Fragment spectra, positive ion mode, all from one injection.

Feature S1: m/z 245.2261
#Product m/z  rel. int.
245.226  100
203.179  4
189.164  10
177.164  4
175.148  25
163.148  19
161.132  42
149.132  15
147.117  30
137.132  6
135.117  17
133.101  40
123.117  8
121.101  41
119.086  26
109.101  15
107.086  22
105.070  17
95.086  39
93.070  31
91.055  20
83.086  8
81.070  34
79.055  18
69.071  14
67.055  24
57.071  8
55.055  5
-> Composition C18H29+; not identified further. CE 27.5.
Fragment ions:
- 55.055: C4H7+ (loss of C14H22)
- 57.071: C4H9+ (loss of C14H20)
- 67.055: C5H7+ (loss of C13H22)
- 69.071: C5H9+ (loss of C13H20)
- 79.055: C6H7+ (loss of C12H22)
- 81.070: C6H9+ (loss of C12H20)
- 83.086: C6H11+ (loss of C12H18)
- 91.055: C7H7+ (loss of C11H22)
- 93.070: C7H9+ (loss of C11H20)
- 95.086: C7H11+ (loss of C11H18)
- 105.070: C8H9+ (loss of C10H20)
- 107.086: C8H11+ (loss of C10H18)
- 109.101: C8H13+ (loss of C10H16)
- 119.086: C9H11+ (loss of C9H18)
- 121.101: C9H13+ (loss of C9H16)
- 123.117: C9H15+ (loss of C9H14)
- 133.101: C10H13+ (loss of C8H16)
- 135.117: C10H15+ (loss of C8H14)
- 137.132: C10H17+ (loss of C8H12)
- 147.117: C11H15+ (loss of C7H14)
- 149.132: C11H17+ (loss of C7H12)
- 161.132: C12H17+ (loss of C6H12)
- 163.148: C12H19+ (loss of C6H10)
- 175.148: C13H19+ (loss of C5H10)
- 177.164: C13H21+ (loss of C5H8)
- 189.164: C14H21+ (loss of C4H8)
- 203.179: C15H23+ (loss of C3H6)
- 245.226: precursor

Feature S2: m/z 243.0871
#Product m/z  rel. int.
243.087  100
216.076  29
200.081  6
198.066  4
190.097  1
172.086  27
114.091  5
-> Putatively lumichrome (C12H10N4O2, [M+H]+): Cc1cc2nc3[nH]c(=O)[nH]c(=O)c3nc2cc1C. Compound class: Organoheterocyclic compounds > Pteridines and derivatives. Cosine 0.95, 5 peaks. CE 27.5.
Fragment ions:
- 172.086: C10H10N3+ (loss of C2HNO2)
- 198.066: C11H8N3O+ (loss of CH3NO)
- 200.081: C11H10N3O+ (loss of HNCO)
- 216.076: C11H10N3O2+ (loss of HCN)
- 243.087: precursor

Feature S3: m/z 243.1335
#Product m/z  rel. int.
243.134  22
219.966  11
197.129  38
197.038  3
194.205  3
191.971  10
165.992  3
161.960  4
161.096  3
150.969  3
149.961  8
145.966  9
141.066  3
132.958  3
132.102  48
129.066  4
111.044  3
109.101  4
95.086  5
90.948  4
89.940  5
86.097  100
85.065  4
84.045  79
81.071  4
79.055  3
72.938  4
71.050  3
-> Composition C11H19N2O4+; not identified further. Likely class: Carboxylic acids and derivatives. CE 27.5.
Structure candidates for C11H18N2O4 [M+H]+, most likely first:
- Pyroglutamylleucine, CC(C)CC(NC(=O)C1CCC(=O)N1)C(=O)O: 22%
- CC(C)CC1NC(=O)C(CCC(=O)O)NC1=O: 6%
- PyroglutamylIsoleucine, CCC(C)C(NC(=O)C1CCC(=O)N1)C(=O)O: 3%
- something else: 69%
Fragment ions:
- 81.071: C6H9+ (loss of C5H10N2O4)
- 84.045: C4H6NO+ (loss of C7H13NO3)
- 85.065: C5H9O+ (loss of C6H10N2O3)
- 86.097: C5H12N+ (loss of C6H7NO4)
- 95.086: C7H11+ (loss of C4H8N2O4)
- 132.102: C6H14NO2+ (loss of C5H5NO2)
- 197.129: C10H17N2O2+ (loss of CH2O2)
- 243.134: precursor

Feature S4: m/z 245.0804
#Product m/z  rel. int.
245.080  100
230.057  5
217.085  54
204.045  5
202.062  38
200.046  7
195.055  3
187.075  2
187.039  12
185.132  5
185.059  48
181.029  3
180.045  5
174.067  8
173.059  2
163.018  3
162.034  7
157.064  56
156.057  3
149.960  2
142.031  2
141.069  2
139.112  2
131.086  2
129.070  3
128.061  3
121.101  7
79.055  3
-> Likely formula C14H12O4 ([M+H]+, ion C14H13O4+). CE 27.5.
Fragment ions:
- 79.055: C6H7+ (loss of C8H6O4)
- 129.070: C10H9+ (loss of C4H4O4)
- 131.086: C10H11+ (loss of C4H2O4)
- 141.069: C11H9+ (loss of C3H4O4)
- 157.064: C11H9O+ (loss of C3H4O3)
- 173.059: C11H9O2+ (loss of C3H4O2)
- 174.067: C11H10O2+•
- 185.059: C12H9O2+ (loss of C2H4O2)
- 187.039: C11H7O3+ (loss of C3H6O)
- 200.046: C12H8O3+•
- 202.062: C12H10O3+•
- 217.085: C13H13O3+ (loss of CO)
- 245.080: precursor

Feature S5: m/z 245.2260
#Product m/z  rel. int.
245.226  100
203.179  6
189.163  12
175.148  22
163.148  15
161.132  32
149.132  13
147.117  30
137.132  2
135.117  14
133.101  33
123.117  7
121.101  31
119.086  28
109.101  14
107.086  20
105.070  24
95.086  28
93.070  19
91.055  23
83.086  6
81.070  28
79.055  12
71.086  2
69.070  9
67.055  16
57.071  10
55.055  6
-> Composition C18H29+; not identified further. CE 27.5.
Fragment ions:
- 55.055: C4H7+ (loss of C14H22)
- 57.071: C4H9+ (loss of C14H20)
- 67.055: C5H7+ (loss of C13H22)
- 69.070: C5H9+ (loss of C13H20)
- 71.086: C5H11+ (loss of C13H18)
- 79.055: C6H7+ (loss of C12H22)
- 81.070: C6H9+ (loss of C12H20)
- 83.086: C6H11+ (loss of C12H18)
- 91.055: C7H7+ (loss of C11H22)
- 93.070: C7H9+ (loss of C11H20)
- 95.086: C7H11+ (loss of C11H18)
- 105.070: C8H9+ (loss of C10H20)
- 107.086: C8H11+ (loss of C10H18)
- 109.101: C8H13+ (loss of C10H16)
- 119.086: C9H11+ (loss of C9H18)
- 121.101: C9H13+ (loss of C9H16)
- 123.117: C9H15+ (loss of C9H14)
- 133.101: C10H13+ (loss of C8H16)
- 135.117: C10H15+ (loss of C8H14)
- 137.132: C10H17+ (loss of C8H12)
- 147.117: C11H15+ (loss of C7H14)
- 149.132: C11H17+ (loss of C7H12)
- 161.132: C12H17+ (loss of C6H12)
- 163.148: C12H19+ (loss of C6H10)
- 175.148: C13H19+ (loss of C5H10)
- 189.163: C14H21+ (loss of C4H8)
- 203.179: C15H23+ (loss of C3H6)
- 245.226: precursor

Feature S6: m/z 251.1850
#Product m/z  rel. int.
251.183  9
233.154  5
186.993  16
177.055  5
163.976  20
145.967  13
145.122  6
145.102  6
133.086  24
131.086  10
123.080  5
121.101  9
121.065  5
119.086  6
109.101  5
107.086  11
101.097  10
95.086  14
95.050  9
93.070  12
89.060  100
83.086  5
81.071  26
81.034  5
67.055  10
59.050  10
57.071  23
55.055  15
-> Likely formula C12H26O5 ([M+H]+, ion C12H27O5+). Likely class: Organooxygen compounds. CE 27.5.
Structure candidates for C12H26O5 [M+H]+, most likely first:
- Tetraethyleneglycol monobutyl ether, CCCCOCCOCCOCCOCCO: 25%
- something else: 75%
Fragment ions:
- 55.055: C4H7+ (loss of C8H20O5)
- 57.071: C4H9+ (loss of C8H18O5)
- 59.050: C3H7O+ (loss of C9H20O4)
- 67.055: C5H7+ (loss of C7H20O5)
- 81.034: C5H5O+ (loss of C7H22O4)
- 81.071: C6H9+ (loss of C6H18O5)
- 83.086: C6H11+ (loss of C6H16O5)
- 89.060: C4H9O2+ (loss of C8H18O3)
- 93.070: C7H9+ (loss of C5H18O5)
- 95.050: C6H7O+ (loss of C6H20O4)
- 95.086: C7H11+ (loss of C5H16O5)
- 101.097: C6H13O+ (loss of C6H14O4)
- 107.086: C8H11+ (loss of C4H16O5)
- 109.101: C8H13+ (loss of C4H14O5)
- 119.086: C9H11+ (loss of C3H16O5)
- 121.065: C8H9O+ (loss of C4H18O4)
- 121.101: C9H13+ (loss of C3H14O5)
- 123.080: C8H11O+ (loss of C4H16O4)
- 131.086: C10H11+ (loss of C2H16O5)
- 133.086: C6H13O3+ (loss of C6H14O2)
- 145.122: C8H17O2+ (loss of C4H10O3)
- 251.183: precursor

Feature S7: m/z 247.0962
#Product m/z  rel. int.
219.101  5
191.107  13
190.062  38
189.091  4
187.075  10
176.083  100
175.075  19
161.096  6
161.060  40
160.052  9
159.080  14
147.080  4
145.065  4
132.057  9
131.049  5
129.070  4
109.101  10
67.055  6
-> Composition C14H15O4+; not identified further. CE 27.5.
Fragment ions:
- 67.055: C5H7+ (loss of C9H8O4)
- 131.049: C9H7O+ (loss of C5H8O3)
- 147.080: C10H11O+ (loss of C4H4O3)
- 159.080: C11H11O+ (loss of C3H4O3)
- 161.060: C10H9O2+ (loss of C4H6O2)
- 161.096: C11H13O+ (loss of C3H2O3)
- 175.075: C11H11O2+ (loss of C3H4O2)
- 176.083: C11H12O2+•
- 187.075: C12H11O2+ (loss of C2H4O2)
- 189.091: C12H13O2+ (loss of C2H2O2)
- 190.062: C11H10O3+•
- 191.107: C12H15O2+ (loss of C2O2)
- 219.101: C13H15O3+ (loss of CO)

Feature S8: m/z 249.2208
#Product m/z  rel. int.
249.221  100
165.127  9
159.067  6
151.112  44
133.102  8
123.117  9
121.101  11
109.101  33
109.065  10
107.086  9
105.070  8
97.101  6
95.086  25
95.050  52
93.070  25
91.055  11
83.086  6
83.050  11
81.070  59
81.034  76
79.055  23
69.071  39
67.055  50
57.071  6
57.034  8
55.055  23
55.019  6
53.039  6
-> Composition C17H29O+; not identified further. CE 27.5.
Fragment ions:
- 53.039: C4H5+ (loss of C13H24O)
- 55.019: C3H3O+ (loss of C14H26)
- 55.055: C4H7+ (loss of C13H22O)
- 57.034: C3H5O+ (loss of C14H24)
- 57.071: C4H9+ (loss of C13H20O)
- 67.055: C5H7+ (loss of C12H22O)
- 69.071: C5H9+ (loss of C12H20O)
- 79.055: C6H7+ (loss of C11H22O)
- 81.034: C5H5O+ (loss of C12H24)
- 81.070: C6H9+ (loss of C11H20O)
- 83.050: C5H7O+ (loss of C12H22)
- 83.086: C6H11+ (loss of C11H18O)
- 91.055: C7H7+ (loss of C10H22O)
- 93.070: C7H9+ (loss of C10H20O)
- 95.050: C6H7O+ (loss of C11H22)
- 95.086: C7H11+ (loss of C10H18O)
- 97.101: C7H13+ (loss of C10H16O)
- 105.070: C8H9+ (loss of C9H20O)
- 107.086: C8H11+ (loss of C9H18O)
- 109.065: C7H9O+ (loss of C10H20)
- 109.101: C8H13+ (loss of C9H16O)
- 121.101: C9H13+ (loss of C8H16O)
- 123.117: C9H15+ (loss of C8H14O)
- 133.102: C10H13+ (loss of C7H16O)
- 151.112: C10H15O+ (loss of C7H14)
- 165.127: C11H17O+ (loss of C6H12)
- 249.221: precursor

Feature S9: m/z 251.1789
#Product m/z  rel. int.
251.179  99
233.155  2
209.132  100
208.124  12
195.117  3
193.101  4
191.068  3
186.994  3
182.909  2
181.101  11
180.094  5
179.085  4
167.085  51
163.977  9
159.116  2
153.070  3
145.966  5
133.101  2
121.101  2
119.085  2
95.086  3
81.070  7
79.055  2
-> Composition C19H23+; not identified further. CE 27.5.
Fragment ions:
- 81.070: C6H9+ (loss of C13H14)
- 167.085: C13H11+ (loss of C6H12)
- 179.085: C14H11+ (loss of C5H12)
- 181.101: C14H13+ (loss of C5H10)
- 193.101: C15H13+ (loss of C4H10)
- 208.124: C16H16+•
- 209.132: C16H17+ (loss of C3H6)
- 251.179: precursor

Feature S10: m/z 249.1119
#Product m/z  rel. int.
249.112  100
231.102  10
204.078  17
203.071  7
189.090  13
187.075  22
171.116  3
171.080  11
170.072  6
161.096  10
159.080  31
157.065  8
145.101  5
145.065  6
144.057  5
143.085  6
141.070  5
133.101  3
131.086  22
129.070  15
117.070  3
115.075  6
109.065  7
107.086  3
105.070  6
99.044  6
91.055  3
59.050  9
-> Composition C14H17O4+; not identified further. CE 27.5.
Fragment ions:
- 59.050: C3H7O+ (loss of C11H10O3)
- 91.055: C7H7+ (loss of C7H10O4)
- 99.044: C5H7O2+ (loss of C9H10O2)
- 105.070: C8H9+ (loss of C6H8O4)
- 107.086: C8H11+ (loss of C6H6O4)
- 109.065: C7H9O+ (loss of C7H8O3)
- 115.075: C6H11O2+ (loss of C8H6O2)
- 117.070: C9H9+ (loss of C5H8O4)
- 129.070: C10H9+ (loss of C4H8O4)
- 131.086: C10H11+ (loss of C4H6O4)
- 133.101: C10H13+ (loss of C4H4O4)
- 141.070: C11H9+ (loss of C3H8O4)
- 143.085: C11H11+ (loss of C3H6O4)
- 144.057: C10H8O+•
- 145.065: C10H9O+ (loss of C4H8O3)
- 145.101: C11H13+ (loss of C3H4O4)
- 157.065: C11H9O+ (loss of C3H8O3)
- 159.080: C11H11O+ (loss of C3H6O3)
- 161.096: C11H13O+ (loss of C3H4O3)
- 170.072: C12H10O+•
- 171.080: C12H11O+ (loss of C2H6O3)
- 171.116: C13H15+ (loss of CH2O4)
- 187.075: C12H11O2+ (loss of C2H6O2)
- 189.090: C12H13O2+ (loss of C2H4O2)
- 203.071: C12H11O3+ (loss of C2H6O)
- 204.078: C12H12O3+•
- 231.102: C14H15O3+ (loss of H2O)
- 249.112: precursor

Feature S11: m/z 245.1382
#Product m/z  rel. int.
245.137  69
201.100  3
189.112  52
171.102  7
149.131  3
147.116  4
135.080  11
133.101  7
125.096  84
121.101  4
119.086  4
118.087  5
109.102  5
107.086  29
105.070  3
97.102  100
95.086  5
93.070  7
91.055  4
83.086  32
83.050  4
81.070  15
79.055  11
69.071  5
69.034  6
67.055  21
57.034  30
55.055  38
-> Composition C12H21O5+; not identified further. CE 27.5.
Fragment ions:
- 55.055: C4H7+ (loss of C8H14O5)
- 57.034: C3H5O+ (loss of C9H16O4)
- 67.055: C5H7+ (loss of C7H14O5)
- 69.034: C4H5O+ (loss of C8H16O4)
- 69.071: C5H9+ (loss of C7H12O5)
- 79.055: C6H7+ (loss of C6H14O5)
- 81.070: C6H9+ (loss of C6H12O5)
- 83.050: C5H7O+ (loss of C7H14O4)
- 83.086: C6H11+ (loss of C6H10O5)
- 93.070: C7H9+ (loss of C5H12O5)
- 95.086: C7H11+ (loss of C5H10O5)
- 97.102: C7H13+ (loss of C5H8O5)
- 107.086: C8H11+ (loss of C4H10O5)
- 109.102: C8H13+ (loss of C4H8O5)
- 125.096: C8H13O+ (loss of C4H8O4)
- 133.101: C10H13+ (loss of C2H8O5)
- 135.080: C9H11O+ (loss of C3H10O4)
- 147.116: C11H15+ (loss of CH6O5)
- 171.102: C9H15O3+ (loss of C3H6O2)
- 189.112: C9H17O4+ (loss of C3H4O)
- 245.137: precursor

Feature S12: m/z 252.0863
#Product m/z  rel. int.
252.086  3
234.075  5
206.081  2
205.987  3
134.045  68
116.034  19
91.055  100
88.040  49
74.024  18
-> [M+H]+, C12H13NO5, O=C(O)CC(NC(=O)Cc1ccccc1)C(=O)O, Phenylacetylaspartic acid [level 2]. Belongs to Organic acids and derivatives > Carboxylic acids and derivatives. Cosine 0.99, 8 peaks. CE 27.5.
Fragment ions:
- 74.024: C2H4NO2+ (loss of C10H10O3)
- 88.040: C3H6NO2+ (loss of C9H8O3)
- 91.055: C7H7+ benzyl/tropylium
- 116.034: C4H6NO3+ (loss of C8H8O2)
- 134.045: C4H8NO4+ (loss of C8H6O)
- 206.081: C11H12NO3+ (loss of CH2O2)
- 234.075: C12H12NO4+ (loss of H2O)
- 252.086: precursor

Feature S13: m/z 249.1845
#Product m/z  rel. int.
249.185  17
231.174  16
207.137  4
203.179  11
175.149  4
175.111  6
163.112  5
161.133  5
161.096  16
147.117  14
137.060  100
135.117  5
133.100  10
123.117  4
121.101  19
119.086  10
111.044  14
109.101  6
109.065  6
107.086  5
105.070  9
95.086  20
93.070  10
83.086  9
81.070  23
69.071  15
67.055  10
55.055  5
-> Composition C16H25O2+; not identified further. CE 27.5.
Fragment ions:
- 55.055: C4H7+ (loss of C12H18O2)
- 67.055: C5H7+ (loss of C11H18O2)
- 69.071: C5H9+ (loss of C11H16O2)
- 81.070: C6H9+ (loss of C10H16O2)
- 83.086: C6H11+ (loss of C10H14O2)
- 93.070: C7H9+ (loss of C9H16O2)
- 95.086: C7H11+ (loss of C9H14O2)
- 105.070: C8H9+ (loss of C8H16O2)
- 107.086: C8H11+ (loss of C8H14O2)
- 109.065: C7H9O+ (loss of C9H16O)
- 109.101: C8H13+ (loss of C8H12O2)
- 111.044: C6H7O2+ (loss of C10H18)
- 119.086: C9H11+ (loss of C7H14O2)
- 121.101: C9H13+ (loss of C7H12O2)
- 123.117: C9H15+ (loss of C7H10O2)
- 135.117: C10H15+ (loss of C6H10O2)
- 137.060: C8H9O2+ (loss of C8H16)
- 147.117: C11H15+ (loss of C5H10O2)
- 161.096: C11H13O+ (loss of C5H12O)
- 161.133: C12H17+ (loss of C4H8O2)
- 163.112: C11H15O+ (loss of C5H10O)
- 175.111: C12H15O+ (loss of C4H10O)
- 175.149: C13H19+ (loss of C3H6O2)
- 203.179: C15H23+ (loss of CH2O2)
- 231.174: C16H23O+ (loss of H2O)
- 249.185: precursor

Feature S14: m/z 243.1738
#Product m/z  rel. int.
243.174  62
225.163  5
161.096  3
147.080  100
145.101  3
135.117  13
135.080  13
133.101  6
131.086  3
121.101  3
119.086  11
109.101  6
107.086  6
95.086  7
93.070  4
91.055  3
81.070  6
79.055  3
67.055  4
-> Composition C17H23O+; not identified further. CE 27.5.
Structure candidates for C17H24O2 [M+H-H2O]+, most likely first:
- CC12CCC3C4CC(=O)C=C4CCC3C1CCC2O: 9%
- O=C1C=C2CCC3C4CCCC4CCC3C2CC1O: 8%
- O=C1C=C2CCC3C4CCCC4CCC3C2C(O)C1: 7%
- 6-methyl-2-(3-methylcyclohexyl)-3,4-dihydro-2H-chromen-4-ol, Cc1ccc2c(c1)C(O)CC(C1CCCC(C)C1)O2: 4%
- 2-(cyclohexylmethyl)-6-methyl-3,4-dihydro-2H-chromen-4-ol, Cc1ccc2c(c1)C(O)CC(CC1CCCCC1)O2: 3%
- something else: 69%
Fragment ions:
- 67.055: C5H7+ (loss of C12H16O)
- 81.070: C6H9+ (loss of C11H14O)
- 95.086: C7H11+ (loss of C10H12O)
- 107.086: C8H11+ (loss of C9H12O)
- 109.101: C8H13+ (loss of C9H10O)
- 119.086: C9H11+ (loss of C8H12O)
- 133.101: C10H13+ (loss of C7H10O)
- 135.080: C9H11O+ (loss of C8H12)
- 135.117: C10H15+ (loss of C7H8O)
- 147.080: C10H11O+ (loss of C7H12)
- 225.163: C17H21+ (loss of H2O)
- 243.174: precursor

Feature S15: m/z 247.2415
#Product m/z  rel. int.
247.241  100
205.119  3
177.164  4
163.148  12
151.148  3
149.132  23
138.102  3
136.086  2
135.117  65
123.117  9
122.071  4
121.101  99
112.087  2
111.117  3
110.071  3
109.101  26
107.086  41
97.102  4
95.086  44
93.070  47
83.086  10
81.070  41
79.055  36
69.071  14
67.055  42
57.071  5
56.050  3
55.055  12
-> Composition C18H31+; not identified further. CE 27.5.
Fragment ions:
- 55.055: C4H7+ (loss of C14H24)
- 57.071: C4H9+ (loss of C14H22)
- 67.055: C5H7+ (loss of C13H24)
- 69.071: C5H9+ (loss of C13H22)
- 79.055: C6H7+ (loss of C12H24)
- 81.070: C6H9+ (loss of C12H22)
- 83.086: C6H11+ (loss of C12H20)
- 93.070: C7H9+ (loss of C11H22)
- 95.086: C7H11+ (loss of C11H20)
- 107.086: C8H11+ (loss of C10H20)
- 109.101: C8H13+ (loss of C10H18)
- 121.101: C9H13+ (loss of C9H18)
- 123.117: C9H15+ (loss of C9H16)
- 135.117: C10H15+ (loss of C8H16)
- 149.132: C11H17+ (loss of C7H14)
- 163.148: C12H19+ (loss of C6H12)
- 177.164: C13H21+ (loss of C5H10)
- 247.241: precursor

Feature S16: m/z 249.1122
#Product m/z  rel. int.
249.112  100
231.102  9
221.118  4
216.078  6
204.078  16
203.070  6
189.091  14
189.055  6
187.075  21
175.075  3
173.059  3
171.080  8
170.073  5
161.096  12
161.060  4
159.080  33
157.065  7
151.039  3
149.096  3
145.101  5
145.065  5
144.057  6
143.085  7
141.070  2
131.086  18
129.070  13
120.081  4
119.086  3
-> Level 4: C14H17O4+. CE 27.5.
Fragment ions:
- 119.086: C9H11+ (loss of C5H6O4)
- 129.070: C10H9+ (loss of C4H8O4)
- 131.086: C10H11+ (loss of C4H6O4)
- 141.070: C11H9+ (loss of C3H8O4)
- 143.085: C11H11+ (loss of C3H6O4)
- 144.057: C10H8O+•
- 145.065: C10H9O+ (loss of C4H8O3)
- 145.101: C11H13+ (loss of C3H4O4)
- 149.096: C10H13O+ (loss of C4H4O3)
- 151.039: C8H7O3+ (loss of C6H10O)
- 157.065: C11H9O+ (loss of C3H8O3)
- 159.080: C11H11O+ (loss of C3H6O3)
- 161.060: C10H9O2+ (loss of C4H8O2)
- 161.096: C11H13O+ (loss of C3H4O3)
- 170.073: C12H10O+•
- 171.080: C12H11O+ (loss of C2H6O3)
- 173.059: C11H9O2+ (loss of C3H8O2)
- 175.075: C11H11O2+ (loss of C3H6O2)
- 187.075: C12H11O2+ (loss of C2H6O2)
- 189.055: C11H9O3+ (loss of C3H8O)
- 189.091: C12H13O2+ (loss of C2H4O2)
- 203.070: C12H11O3+ (loss of C2H6O)
- 204.078: C12H12O3+•
- 216.078: C13H12O3+•
- 221.118: C13H17O3+ (loss of CO)
- 231.102: C14H15O3+ (loss of H2O)
- 249.112: precursor

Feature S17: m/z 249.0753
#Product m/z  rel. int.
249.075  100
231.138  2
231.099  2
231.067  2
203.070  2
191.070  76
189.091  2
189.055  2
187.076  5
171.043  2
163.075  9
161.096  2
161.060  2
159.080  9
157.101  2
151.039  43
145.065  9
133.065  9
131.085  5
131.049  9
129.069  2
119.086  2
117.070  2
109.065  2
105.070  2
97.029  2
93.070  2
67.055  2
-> Composition C13H13O5+; not identified further. CE 27.5.
Fragment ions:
- 131.049: C9H7O+ (loss of C4H6O4)
- 131.085: C10H11+ (loss of C3H2O5)
- 133.065: C9H9O+ (loss of C4H4O4)
- 145.065: C10H9O+ (loss of C3H4O4)
- 151.039: C8H7O3+ (loss of C5H6O2)
- 159.080: C11H11O+ (loss of C2H2O4)
- 163.075: C10H11O2+ (loss of C3H2O3)
- 187.076: C12H11O2+ (loss of CH2O3)
- 191.070: C11H11O3+ (loss of C2H2O2)
- 249.075: precursor

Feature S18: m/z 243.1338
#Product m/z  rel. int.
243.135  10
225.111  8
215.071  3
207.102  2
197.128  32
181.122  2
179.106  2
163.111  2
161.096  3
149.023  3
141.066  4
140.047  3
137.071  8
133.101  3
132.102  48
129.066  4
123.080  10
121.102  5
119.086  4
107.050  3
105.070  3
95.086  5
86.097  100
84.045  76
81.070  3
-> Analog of Pyroglutamylvaline (CC(C)C(NC(=O)C1CCC(=O)N1)C(=O)O); mass difference +14.0157, +CH2. So [M+H]+ of C11H18N2O4. The link is tentative. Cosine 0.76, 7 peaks. CE 27.5.
Fragment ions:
- 84.045: C4H6NO+ (loss of C7H13NO3)
- 86.097: C5H12N+ (loss of C6H7NO4)
- 119.086: C9H11+ (loss of C2H8N2O4)
- 129.066: C5H9N2O2+ (loss of C6H10O2)
- 132.102: C6H14NO2+ (loss of C5H5NO2)
- 133.101: C10H13+ (loss of CH6N2O4)
- 197.128: C10H17N2O2+ (loss of CH2O2)
- 243.135: precursor

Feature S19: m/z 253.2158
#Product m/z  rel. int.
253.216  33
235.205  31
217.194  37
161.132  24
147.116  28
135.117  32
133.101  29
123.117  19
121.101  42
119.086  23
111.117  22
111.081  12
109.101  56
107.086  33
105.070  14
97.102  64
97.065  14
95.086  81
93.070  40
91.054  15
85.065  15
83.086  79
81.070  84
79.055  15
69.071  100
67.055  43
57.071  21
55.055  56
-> Composition C16H29O2+; not identified further. Likely class: Fatty Acyls. CE 27.5.
Fragment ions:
- 55.055: C4H7+ (loss of C12H22O2)
- 57.071: C4H9+ (loss of C12H20O2)
- 67.055: C5H7+ (loss of C11H22O2)
- 69.071: C5H9+ (loss of C11H20O2)
- 79.055: C6H7+ (loss of C10H22O2)
- 81.070: C6H9+ (loss of C10H20O2)
- 83.086: C6H11+ (loss of C10H18O2)
- 85.065: C5H9O+ (loss of C11H20O)
- 91.054: C7H7+ (loss of C9H22O2)
- 93.070: C7H9+ (loss of C9H20O2)
- 95.086: C7H11+ (loss of C9H18O2)
- 97.065: C6H9O+ (loss of C10H20O)
- 97.102: C7H13+ (loss of C9H16O2)
- 105.070: C8H9+ (loss of C8H20O2)
- 107.086: C8H11+ (loss of C8H18O2)
- 109.101: C8H13+ (loss of C8H16O2)
- 111.081: C7H11O+ (loss of C9H18O)
- 111.117: C8H15+ (loss of C8H14O2)
- 119.086: C9H11+ (loss of C7H18O2)
- 121.101: C9H13+ (loss of C7H16O2)
- 123.117: C9H15+ (loss of C7H14O2)
- 133.101: C10H13+ (loss of C6H16O2)
- 135.117: C10H15+ (loss of C6H14O2)
- 217.194: C16H25+ (loss of 2 H2O)
- 235.205: C16H27O+ (loss of H2O)
- 253.216: precursor

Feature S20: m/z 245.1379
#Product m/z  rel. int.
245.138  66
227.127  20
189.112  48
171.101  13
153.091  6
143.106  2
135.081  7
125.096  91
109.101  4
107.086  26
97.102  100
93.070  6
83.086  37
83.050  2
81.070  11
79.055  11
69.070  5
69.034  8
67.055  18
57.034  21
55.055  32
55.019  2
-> Composition C12H21O5+; not identified further. CE 27.5.
Fragment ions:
- 55.055: C4H7+ (loss of C8H14O5)
- 57.034: C3H5O+ (loss of C9H16O4)
- 67.055: C5H7+ (loss of C7H14O5)
- 69.034: C4H5O+ (loss of C8H16O4)
- 69.070: C5H9+ (loss of C7H12O5)
- 79.055: C6H7+ (loss of C6H14O5)
- 81.070: C6H9+ (loss of C6H12O5)
- 83.086: C6H11+ (loss of C6H10O5)
- 93.070: C7H9+ (loss of C5H12O5)
- 97.102: C7H13+ (loss of C5H8O5)
- 107.086: C8H11+ (loss of C4H10O5)
- 109.101: C8H13+ (loss of C4H8O5)
- 125.096: C8H13O+ (loss of C4H8O4)
- 135.081: C9H11O+ (loss of C3H10O4)
- 153.091: C9H13O2+ (loss of C3H8O3)
- 171.101: C9H15O3+ (loss of C3H6O2)
- 189.112: C9H17O4+ (loss of C3H4O)
- 227.127: C12H19O4+ (loss of H2O)
- 245.138: precursor

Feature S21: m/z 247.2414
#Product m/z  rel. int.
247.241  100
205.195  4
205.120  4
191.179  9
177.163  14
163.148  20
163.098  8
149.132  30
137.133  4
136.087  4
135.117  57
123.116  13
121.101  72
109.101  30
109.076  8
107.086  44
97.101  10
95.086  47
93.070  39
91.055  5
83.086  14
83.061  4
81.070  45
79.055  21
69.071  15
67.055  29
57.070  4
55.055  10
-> Composition C18H31+; not identified further. CE 27.5.
Fragment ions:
- 55.055: C4H7+ (loss of C14H24)
- 57.070: C4H9+ (loss of C14H22)
- 67.055: C5H7+ (loss of C13H24)
- 69.071: C5H9+ (loss of C13H22)
- 79.055: C6H7+ (loss of C12H24)
- 81.070: C6H9+ (loss of C12H22)
- 83.086: C6H11+ (loss of C12H20)
- 91.055: C7H7+ (loss of C11H24)
- 93.070: C7H9+ (loss of C11H22)
- 95.086: C7H11+ (loss of C11H20)
- 97.101: C7H13+ (loss of C11H18)
- 107.086: C8H11+ (loss of C10H20)
- 109.101: C8H13+ (loss of C10H18)
- 121.101: C9H13+ (loss of C9H18)
- 123.116: C9H15+ (loss of C9H16)
- 135.117: C10H15+ (loss of C8H16)
- 137.133: C10H17+ (loss of C8H14)
- 149.132: C11H17+ (loss of C7H14)
- 163.148: C12H19+ (loss of C6H12)
- 177.163: C13H21+ (loss of C5H10)
- 191.179: C14H23+ (loss of C4H8)
- 205.195: C15H25+ (loss of C3H6)
- 247.241: precursor

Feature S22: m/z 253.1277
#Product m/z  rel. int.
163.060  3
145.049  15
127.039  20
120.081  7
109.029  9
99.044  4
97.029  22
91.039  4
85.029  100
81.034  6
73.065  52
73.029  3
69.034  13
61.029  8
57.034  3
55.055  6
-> Likely formula C10H20O7 ([M+H]+, ion C10H21O7+). CE 27.5.
Fragment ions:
- 55.055: C4H7+ (loss of C6H14O7)
- 61.029: C2H5O2+ (loss of C8H16O5)
- 69.034: C4H5O+ (loss of C6H16O6)
- 73.065: C4H9O+ (loss of C6H12O6)
- 81.034: C5H5O+ (loss of C5H16O6)
- 85.029: C4H5O2+ (loss of C6H16O5)
- 97.029: C5H5O2+ (loss of C5H16O5)
- 109.029: C6H5O2+ (loss of C4H16O5)
- 127.039: C6H7O3+ (loss of C4H14O4)

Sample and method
Source given for the study: Oryza sativa
Acquired on: Q Exactive
Study: Reference metabolome of Oryza sativa, several tissues, redundant spectra removed
